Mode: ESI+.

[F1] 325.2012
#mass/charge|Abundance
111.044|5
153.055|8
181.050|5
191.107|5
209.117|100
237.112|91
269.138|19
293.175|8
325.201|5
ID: Tentative composition C18H29O5+. Observed at 10.0 min.
Assigned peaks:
  325.201 precursor
  293.175 C17H25O4+ (loss of CH4O)
  269.138 C14H21O5+ (loss of C4H8)
  237.112 C13H17O4+ (loss of C5H12O)
  209.117 C12H17O3+
  191.107 C12H15O2+
  181.050 C9H9O4+
  153.055 C8H9O3+
  111.044 C6H7O2+

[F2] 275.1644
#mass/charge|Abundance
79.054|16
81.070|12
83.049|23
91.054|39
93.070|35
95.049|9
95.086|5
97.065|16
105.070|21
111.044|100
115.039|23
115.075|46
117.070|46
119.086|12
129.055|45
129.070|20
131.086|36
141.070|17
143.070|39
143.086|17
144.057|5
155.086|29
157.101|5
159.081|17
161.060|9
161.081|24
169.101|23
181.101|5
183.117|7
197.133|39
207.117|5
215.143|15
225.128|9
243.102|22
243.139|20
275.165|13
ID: Ion formula C17H23O3+; adduct and structure open. Observed at 10.1 min.
Assigned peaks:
  275.165 precursor
  243.139 C16H19O2+ (loss of CH4O)
  225.128 C16H17O+ (loss of CH6O2)
  215.143 C15H19O+ (loss of C2H4O2)
  207.117 C16H15+ (loss of CH8O3)
  197.133 C15H17+ (loss of C2H6O3)
  183.117 C14H15+ (loss of C3H8O3)
  181.101 C14H13+ (loss of C3H10O3)
  169.101 C13H13+
  161.060 C10H9O2+
  159.081 C11H11O+
  157.101 C12H13+
  155.086 C12H11+
  143.086 C11H11+
  143.070 C7H11O3+
  141.070 C11H9+
  131.086 C10H11+
  129.070 C10H9+
  129.055 C6H9O3+
  119.086 C9H11+
  117.070 C9H9+
  115.075 C6H11O2+
  115.039 C5H7O3+
  111.044 C6H7O2+
  105.070 C8H9+
  97.065 C6H9O+
  95.086 C7H11+
  95.049 C6H7O+
  93.070 C7H9+
  91.054 C7H7+
  83.049 C5H7O+
  81.070 C6H9+
  79.054 C6H7+

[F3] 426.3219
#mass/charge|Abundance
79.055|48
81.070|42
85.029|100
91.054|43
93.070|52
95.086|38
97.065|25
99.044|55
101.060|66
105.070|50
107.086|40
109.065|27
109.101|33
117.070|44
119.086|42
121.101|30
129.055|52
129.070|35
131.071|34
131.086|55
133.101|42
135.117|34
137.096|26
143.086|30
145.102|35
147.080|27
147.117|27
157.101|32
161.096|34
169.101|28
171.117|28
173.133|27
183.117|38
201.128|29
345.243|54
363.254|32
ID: C24H44NO5+; most likely C24H40O5 as [M+NH4]+. No structure assigned. Observed at 10.1 min.
Ranked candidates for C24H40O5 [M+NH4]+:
  Butaprost, CCCC1(C(O)CC=CC2C(O)CC(=O)C2CCCCCCC(=O)OC)CCC1 15%
  none of these 85%
Assigned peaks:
  363.254 C22H35O4+ (loss of C2H9NO)
  345.243 C22H33O3+ (loss of C2H11NO2)
  201.128 C14H17O+
  183.117 C14H15+
  173.133 C13H17+
  171.117 C13H15+
  169.101 C13H13+
  161.096 C11H13O+
  157.101 C12H13+
  147.117 C11H15+
  147.080 C10H11O+
  145.102 C11H13+
  143.086 C11H11+
  137.096 C9H13O+
  135.117 C10H15+
  133.101 C10H13+
  131.086 C10H11+
  131.071 C6H11O3+
  129.070 C10H9+
  129.055 C6H9O3+
  121.101 C9H13+
  119.086 C9H11+
  117.070 C9H9+
  109.101 C8H13+
  109.065 C7H9O+
  107.086 C8H11+
  105.070 C8H9+
  101.060 C5H9O2+
  99.044 C5H7O2+
  97.065 C6H9O+
  95.086 C7H11+
  93.070 C7H9+
  91.054 C7H7+
  85.029 C4H5O2+
  81.070 C6H9+
  79.055 C6H7+

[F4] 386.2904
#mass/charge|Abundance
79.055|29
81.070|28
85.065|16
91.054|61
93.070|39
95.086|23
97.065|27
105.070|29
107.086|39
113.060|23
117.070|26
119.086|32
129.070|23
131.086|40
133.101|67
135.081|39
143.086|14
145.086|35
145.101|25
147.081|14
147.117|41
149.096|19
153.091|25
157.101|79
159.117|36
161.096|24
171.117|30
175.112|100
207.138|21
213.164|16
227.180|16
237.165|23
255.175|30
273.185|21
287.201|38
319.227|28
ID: Ion formula C21H40NO5+; adduct and structure open. Observed at 10.1 min.
Assigned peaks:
  319.227 C20H31O3+ (loss of CH9NO2)
  287.201 C19H27O2+ (loss of C2H13NO3)
  273.185 C18H25O2+
  255.175 C18H23O+
  207.138 C13H19O2+
  175.112 C12H15O+
  171.117 C13H15+
  161.096 C11H13O+
  159.117 C12H15+
  157.101 C12H13+
  153.091 C9H13O2+
  149.096 C10H13O+
  147.117 C11H15+
  147.081 C10H11O+
  145.101 C11H13+
  145.086 C7H13O3+
  143.086 C11H11+
  135.081 C9H11O+
  133.101 C10H13+
  131.086 C10H11+
  129.070 C10H9+
  119.086 C9H11+
  117.070 C9H9+
  113.060 C6H9O2+
  107.086 C8H11+
  105.070 C8H9+
  97.065 C6H9O+
  95.086 C7H11+
  93.070 C7H9+
  91.054 C7H7+
  85.065 C5H9O+
  81.070 C6H9+
  79.055 C6H7+

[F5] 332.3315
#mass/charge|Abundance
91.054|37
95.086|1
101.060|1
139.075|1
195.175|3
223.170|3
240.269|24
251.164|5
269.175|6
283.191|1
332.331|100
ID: [M]+ of C23H42N: Benzyl-dimethyl-tetradecylammonium, CCCCCCCCCCCCCC[N+](C)(C)Cc1ccccc1, or an isomer much like it. Class: Benzene and substituted derivatives. Observed at 10.1 min.
Ranked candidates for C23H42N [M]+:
  Benzyl-dimethyl-tetradecylammonium, CCCCCCCCCCCCCC[N+](C)(C)Cc1ccccc1 91%
  none of these 9%
Assigned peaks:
  332.331 precursor
  240.269 C16H34N+ (loss of C7H8)
  91.054 C7H7+

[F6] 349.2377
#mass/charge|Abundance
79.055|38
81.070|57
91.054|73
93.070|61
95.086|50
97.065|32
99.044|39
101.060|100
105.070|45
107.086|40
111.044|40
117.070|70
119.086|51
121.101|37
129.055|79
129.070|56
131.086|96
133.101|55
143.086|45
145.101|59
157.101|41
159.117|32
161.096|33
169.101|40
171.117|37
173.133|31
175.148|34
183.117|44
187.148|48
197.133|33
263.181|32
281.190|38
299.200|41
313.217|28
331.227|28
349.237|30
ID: Ion formula C21H33O4+; adduct and structure open. Observed at 10.2 min.
Assigned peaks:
  349.237 precursor
  331.227 C21H31O3+ (loss of H2O)
  313.217 C21H29O2+ (loss of 2 H2O)
  299.200 C20H27O2+ (loss of CH6O2)
  281.190 C20H25O+ (loss of CH8O3)
  263.181 C20H23+ (loss of CH10O4)
  187.148 C14H19+
  183.117 C14H15+
  175.148 C13H19+
  173.133 C13H17+
  171.117 C13H15+
  169.101 C13H13+
  161.096 C11H13O+
  159.117 C12H15+
  157.101 C12H13+
  145.101 C11H13+
  143.086 C11H11+
  133.101 C10H13+
  131.086 C10H11+
  129.070 C10H9+
  129.055 C6H9O3+
  121.101 C9H13+
  119.086 C9H11+
  117.070 C9H9+
  111.044 C6H7O2+
  107.086 C8H11+
  105.070 C8H9+
  101.060 C5H9O2+
  99.044 C5H7O2+
  97.065 C6H9O+
  95.086 C7H11+
  93.070 C7H9+
  91.054 C7H7+
  81.070 C6H9+
  79.055 C6H7+

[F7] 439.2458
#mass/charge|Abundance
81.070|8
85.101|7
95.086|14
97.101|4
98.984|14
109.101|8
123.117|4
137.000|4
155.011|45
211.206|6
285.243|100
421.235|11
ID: Ion formula C20H40O8P+; adduct and structure open. Class: Glycerophospholipids. Observed at 10.2 min.
Assigned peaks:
  421.235 C20H38O7P+ (loss of H2O)
  285.243 C17H33O3+
  211.206 C14H27O+
  155.011 C3H8O5P+
  123.117 C9H15+
  109.101 C8H13+
  98.984 H4O4P+
  95.086 C7H11+
  85.101 C6H13+
  81.070 C6H9+

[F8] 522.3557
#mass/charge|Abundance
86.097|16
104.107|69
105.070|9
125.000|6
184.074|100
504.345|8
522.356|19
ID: Level 3: LPC 18:1 | C26H52NO7P | [M+H]+. Observed at 10.2 min.
Assigned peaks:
  522.356 precursor
  504.345 C26H51NO6P+ (loss of H2O)
  184.074 C5H15NO4P+
  125.000 C2H6O4P+
  105.070 C8H9+
  104.107 C5H14NO+
  86.097 C5H12N+

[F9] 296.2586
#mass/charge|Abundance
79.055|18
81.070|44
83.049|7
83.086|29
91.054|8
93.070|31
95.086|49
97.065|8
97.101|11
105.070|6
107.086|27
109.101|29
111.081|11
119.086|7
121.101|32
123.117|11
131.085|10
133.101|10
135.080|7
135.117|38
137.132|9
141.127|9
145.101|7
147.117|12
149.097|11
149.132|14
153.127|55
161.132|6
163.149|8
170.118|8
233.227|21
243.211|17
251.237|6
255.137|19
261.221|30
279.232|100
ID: Ion formula C18H34NO2+; adduct and structure open. Observed at 10.2 min.
Assigned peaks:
  279.232 C18H31O2+ (loss of NH3)
  261.221 C18H29O+ (loss of H2O + NH3)
  251.237 C17H31O+ (loss of CH3NO)
  243.211 C18H27+ (loss of 2 H2O + NH3)
  233.227 C17H29+ (loss of CH5NO2)
  170.118 C9H16NO2+
  163.149 C12H19+
  161.132 C12H17+
  153.127 C10H17O+
  149.132 C11H17+
  149.097 C10H13O+
  147.117 C11H15+
  145.101 C11H13+
  141.127 C9H17O+
  137.132 C10H17+
  135.117 C10H15+
  135.080 C9H11O+
  133.101 C10H13+
  131.085 C10H11+
  123.117 C9H15+
  121.101 C9H13+
  119.086 C9H11+
  111.081 C7H11O+
  109.101 C8H13+
  107.086 C8H11+
  105.070 C8H9+
  97.101 C7H13+
  97.065 C6H9O+
  95.086 C7H11+
  93.070 C7H9+
  91.054 C7H7+
  83.086 C6H11+
  83.049 C5H7O+
  81.070 C6H9+
  79.055 C6H7+

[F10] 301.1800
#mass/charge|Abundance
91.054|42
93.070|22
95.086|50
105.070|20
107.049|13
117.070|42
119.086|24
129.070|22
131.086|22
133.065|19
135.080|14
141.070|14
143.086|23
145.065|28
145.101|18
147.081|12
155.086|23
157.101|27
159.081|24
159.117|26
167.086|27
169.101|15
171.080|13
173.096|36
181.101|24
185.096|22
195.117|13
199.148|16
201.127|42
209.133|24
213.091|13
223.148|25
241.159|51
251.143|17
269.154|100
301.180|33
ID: Ion formula C19H25O3+; adduct and structure open. Observed at 10.2 min.
Assigned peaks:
  301.180 precursor
  269.154 C18H21O2+ (loss of CH4O)
  251.143 C18H19O+ (loss of CH6O2)
  241.159 C17H21O+ (loss of C2H4O2)
  223.148 C17H19+ (loss of C2H6O3)
  213.091 C14H13O2+ (loss of C5H12O)
  209.133 C16H17+ (loss of C3H8O3)
  201.127 C14H17O+
  199.148 C15H19+
  195.117 C15H15+
  185.096 C13H13O+
  181.101 C14H13+
  173.096 C12H13O+
  171.080 C12H11O+
  169.101 C13H13+
  167.086 C13H11+
  159.117 C12H15+
  159.081 C11H11O+
  157.101 C12H13+
  155.086 C12H11+
  147.081 C10H11O+
  145.101 C11H13+
  145.065 C10H9O+
  143.086 C11H11+
  141.070 C11H9+
  135.080 C9H11O+
  133.065 C9H9O+
  131.086 C10H11+
  129.070 C10H9+
  119.086 C9H11+
  117.070 C9H9+
  107.049 C7H7O+
  105.070 C8H9+
  95.086 C7H11+
  93.070 C7H9+
  91.054 C7H7+

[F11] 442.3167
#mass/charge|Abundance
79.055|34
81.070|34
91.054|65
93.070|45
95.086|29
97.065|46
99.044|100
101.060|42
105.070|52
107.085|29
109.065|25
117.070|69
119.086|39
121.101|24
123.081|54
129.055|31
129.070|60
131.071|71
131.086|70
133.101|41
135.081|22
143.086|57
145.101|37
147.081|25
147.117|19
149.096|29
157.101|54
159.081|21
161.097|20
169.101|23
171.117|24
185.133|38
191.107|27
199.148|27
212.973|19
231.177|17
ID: C24H44NO6+; most likely C24H40O6 as [M+NH4]+. No structure assigned. Observed at 10.2 min.
Assigned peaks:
  199.148 C15H19+
  191.107 C12H15O2+
  185.133 C14H17+
  171.117 C13H15+
  169.101 C13H13+
  161.097 C11H13O+
  159.081 C11H11O+
  157.101 C12H13+
  149.096 C10H13O+
  147.117 C11H15+
  147.081 C10H11O+
  145.101 C11H13+
  143.086 C11H11+
  135.081 C9H11O+
  133.101 C10H13+
  131.086 C10H11+
  131.071 C6H11O3+
  129.070 C10H9+
  129.055 C6H9O3+
  123.081 C8H11O+
  121.101 C9H13+
  119.086 C9H11+
  117.070 C9H9+
  109.065 C7H9O+
  107.085 C8H11+
  105.070 C8H9+
  101.060 C5H9O2+
  99.044 C5H7O2+
  97.065 C6H9O+
  95.086 C7H11+
  93.070 C7H9+
  91.054 C7H7+
  81.070 C6H9+
  79.055 C6H7+

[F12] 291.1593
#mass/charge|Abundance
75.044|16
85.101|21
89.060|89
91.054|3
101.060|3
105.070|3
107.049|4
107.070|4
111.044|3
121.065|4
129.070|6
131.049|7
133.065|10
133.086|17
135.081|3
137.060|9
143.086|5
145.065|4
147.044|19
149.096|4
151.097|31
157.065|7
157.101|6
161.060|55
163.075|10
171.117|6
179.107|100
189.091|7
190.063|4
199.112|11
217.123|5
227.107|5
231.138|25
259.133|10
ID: Ion formula C17H23O4+; adduct and structure open. Observed at 10.2 min.
Assigned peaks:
  259.133 C16H19O3+ (loss of CH4O)
  231.138 C15H19O2+ (loss of C2H4O2)
  227.107 C15H15O2+ (loss of C2H8O2)
  217.123 C14H17O2+ (loss of C3H6O2)
  199.112 C14H15O+ (loss of C3H8O3)
  189.091 C12H13O2+
  179.107 C11H15O2+
  171.117 C13H15+
  163.075 C10H11O2+
  161.060 C10H9O2+
  157.101 C12H13+
  157.065 C11H9O+
  151.097 C6H15O4+
  147.044 C9H7O2+
  143.086 C11H11+
  137.060 C8H9O2+
  133.065 C9H9O+
  131.049 C9H7O+
  129.070 C10H9+
  107.070 C4H11O3+
  85.101 C6H13+
  75.044 C3H7O2+

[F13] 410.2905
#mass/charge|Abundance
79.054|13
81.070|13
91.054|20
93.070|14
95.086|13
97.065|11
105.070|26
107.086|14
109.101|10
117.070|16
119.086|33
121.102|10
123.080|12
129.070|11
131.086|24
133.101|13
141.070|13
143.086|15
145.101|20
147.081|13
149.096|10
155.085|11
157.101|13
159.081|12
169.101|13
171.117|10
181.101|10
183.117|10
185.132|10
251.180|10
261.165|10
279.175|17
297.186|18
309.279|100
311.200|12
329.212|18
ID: Ion formula C23H40NO5+; adduct and structure open. Observed at 10.2 min.
Assigned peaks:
  329.212 C21H29O3+ (loss of C2H11NO2)
  311.200 C21H27O2+ (loss of C2H13NO3)
  309.279 C20H37O2+
  297.186 C20H25O2+
  279.175 C20H23O+
  185.132 C14H17+
  183.117 C14H15+
  181.101 C14H13+
  171.117 C13H15+
  169.101 C13H13+
  159.081 C11H11O+
  157.101 C12H13+
  155.085 C12H11+
  149.096 C10H13O+
  147.081 C10H11O+
  145.101 C11H13+
  143.086 C11H11+
  141.070 C11H9+
  133.101 C10H13+
  131.086 C10H11+
  129.070 C10H9+
  123.080 C8H11O+
  121.102 C9H13+
  119.086 C9H11+
  117.070 C9H9+
  109.101 C8H13+
  107.086 C8H11+
  105.070 C8H9+
  97.065 C6H9O+
  95.086 C7H11+
  93.070 C7H9+
  91.054 C7H7+
  81.070 C6H9+
  79.054 C6H7+

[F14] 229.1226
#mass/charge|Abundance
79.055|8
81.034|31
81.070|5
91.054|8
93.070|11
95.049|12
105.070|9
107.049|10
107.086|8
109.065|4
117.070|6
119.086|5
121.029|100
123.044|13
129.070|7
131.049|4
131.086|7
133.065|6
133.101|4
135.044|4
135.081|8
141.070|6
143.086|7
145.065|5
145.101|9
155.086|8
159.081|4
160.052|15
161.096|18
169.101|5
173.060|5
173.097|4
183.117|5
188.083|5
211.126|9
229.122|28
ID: Ion formula C15H17O2+; adduct and structure open. Observed at 10.3 min.
Assigned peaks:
  229.122 precursor
  183.117 C14H15+ (loss of CH2O2)
  173.097 C12H13O+ (loss of C3H4O)
  173.060 C11H9O2+ (loss of C4H8)
  169.101 C13H13+ (loss of C2H4O2)
  161.096 C11H13O+ (loss of C4H4O)
  160.052 C10H8O2+•
  155.086 C12H11+ (loss of C3H6O2)
  145.101 C11H13+ (loss of C4H4O2)
  145.065 C10H9O+ (loss of C5H8O)
  143.086 C11H11+ (loss of C4H6O2)
  141.070 C11H9+ (loss of C4H8O2)
  135.081 C9H11O+ (loss of C6H6O)
  133.101 C10H13+ (loss of C5H4O2)
  133.065 C9H9O+ (loss of C6H8O)
  131.086 C10H11+ (loss of C5H6O2)
  131.049 C9H7O+ (loss of C6H10O)
  129.070 C10H9+
  123.044 C7H7O2+
  121.029 C7H5O2+
  119.086 C9H11+
  117.070 C9H9+
  107.086 C8H11+
  107.049 C7H7O+
  105.070 C8H9+
  95.049 C6H7O+
  93.070 C7H9+
  91.054 C7H7+
  81.070 C6H9+
  81.034 C5H5O+
  79.055 C6H7+

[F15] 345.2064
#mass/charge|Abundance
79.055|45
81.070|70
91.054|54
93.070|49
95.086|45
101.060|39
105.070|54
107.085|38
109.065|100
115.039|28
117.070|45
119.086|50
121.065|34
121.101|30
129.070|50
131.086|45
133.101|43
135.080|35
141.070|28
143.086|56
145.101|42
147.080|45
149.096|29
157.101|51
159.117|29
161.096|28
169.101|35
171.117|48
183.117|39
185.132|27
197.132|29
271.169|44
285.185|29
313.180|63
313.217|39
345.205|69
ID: Ion formula C21H29O4+; adduct and structure open. Observed at 10.3 min.
Assigned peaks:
  345.205 precursor
  313.180 C20H25O3+ (loss of CH4O)
  285.185 C19H25O2+ (loss of C2H4O2)
  271.169 C18H23O2+ (loss of C3H6O2)
  197.132 C15H17+
  185.132 C14H17+
  183.117 C14H15+
  171.117 C13H15+
  169.101 C13H13+
  161.096 C11H13O+
  159.117 C12H15+
  157.101 C12H13+
  149.096 C10H13O+
  147.080 C10H11O+
  145.101 C11H13+
  143.086 C11H11+
  141.070 C11H9+
  135.080 C9H11O+
  133.101 C10H13+
  131.086 C10H11+
  129.070 C10H9+
  121.101 C9H13+
  121.065 C8H9O+
  119.086 C9H11+
  117.070 C9H9+
  115.039 C5H7O3+
  109.065 C7H9O+
  107.085 C8H11+
  105.070 C8H9+
  101.060 C5H9O2+
  95.086 C7H11+
  93.070 C7H9+
  91.054 C7H7+
  81.070 C6H9+
  79.055 C6H7+

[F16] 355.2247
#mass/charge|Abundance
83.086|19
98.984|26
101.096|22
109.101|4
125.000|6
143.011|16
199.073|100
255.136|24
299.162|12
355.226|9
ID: C16H36O6P+; most likely C16H35O6P as [M+H]+. No structure assigned. Class: Organic phosphoric acids and derivatives. Observed at 10.3 min.
Ranked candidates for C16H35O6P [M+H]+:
  CCCCOCCOP(=O)(OCCCC)OCCOCCCC (in silico) 22%
  none of these 78%
Assigned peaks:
  355.226 precursor
  299.162 C12H28O6P+ (loss of C4H8)
  255.136 C10H24O5P+
  199.073 C6H16O5P+
  143.011 C2H8O5P+
  125.000 C2H6O4P+
  109.101 C8H13+
  101.096 C6H13O+
  98.984 H4O4P+
  83.086 C6H11+

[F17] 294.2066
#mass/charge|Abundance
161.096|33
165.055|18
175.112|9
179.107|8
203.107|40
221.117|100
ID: Ion formula C17H28NO3+; adduct and structure open. Class: Benzene and substituted derivatives. Observed at 10.3 min.
Assigned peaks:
  221.117 C13H17O3+ (loss of C4H11N)
  179.107 C11H15O2+
  175.112 C12H15O+
  165.055 C9H9O3+
  161.096 C11H13O+

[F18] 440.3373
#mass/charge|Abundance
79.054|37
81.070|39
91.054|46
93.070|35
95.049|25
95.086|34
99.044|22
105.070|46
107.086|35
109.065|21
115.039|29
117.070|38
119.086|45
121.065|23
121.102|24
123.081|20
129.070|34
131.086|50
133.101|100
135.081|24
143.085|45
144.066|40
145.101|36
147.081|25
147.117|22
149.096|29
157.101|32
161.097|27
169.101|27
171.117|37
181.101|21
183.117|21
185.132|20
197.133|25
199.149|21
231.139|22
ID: Ion formula C25H46NO5+; adduct and structure open. Observed at 10.3 min.
Assigned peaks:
  231.139 C15H19O2+
  199.149 C15H19+
  197.133 C15H17+
  185.132 C14H17+
  183.117 C14H15+
  181.101 C14H13+
  171.117 C13H15+
  169.101 C13H13+
  161.097 C11H13O+
  157.101 C12H13+
  149.096 C10H13O+
  147.117 C11H15+
  147.081 C10H11O+
  145.101 C11H13+
  143.085 C11H11+
  135.081 C9H11O+
  133.101 C10H13+
  131.086 C10H11+
  129.070 C10H9+
  123.081 C8H11O+
  121.102 C9H13+
  121.065 C8H9O+
  119.086 C9H11+
  117.070 C9H9+
  115.039 C5H7O3+
  109.065 C7H9O+
  107.086 C8H11+
  105.070 C8H9+
  99.044 C5H7O2+
  95.086 C7H11+
  95.049 C6H7O+
  93.070 C7H9+
  91.054 C7H7+
  81.070 C6H9+
  79.054 C6H7+

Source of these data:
Source given for the study: Ocean Environmental Samples
Mass spectrometer: Q Exactive
Study design: Environmental ocean samples collected (EcoHAB, MBARI) were profiled by untargeted LC-MS on a Q Exactive. Domoic acid and related toxin standards, blanks and QC runs were included. No experimental comparison is designed.
Method: Q Exactive
Data set: 220420 EcoHABMBARI0421 EnvMetabOrbi
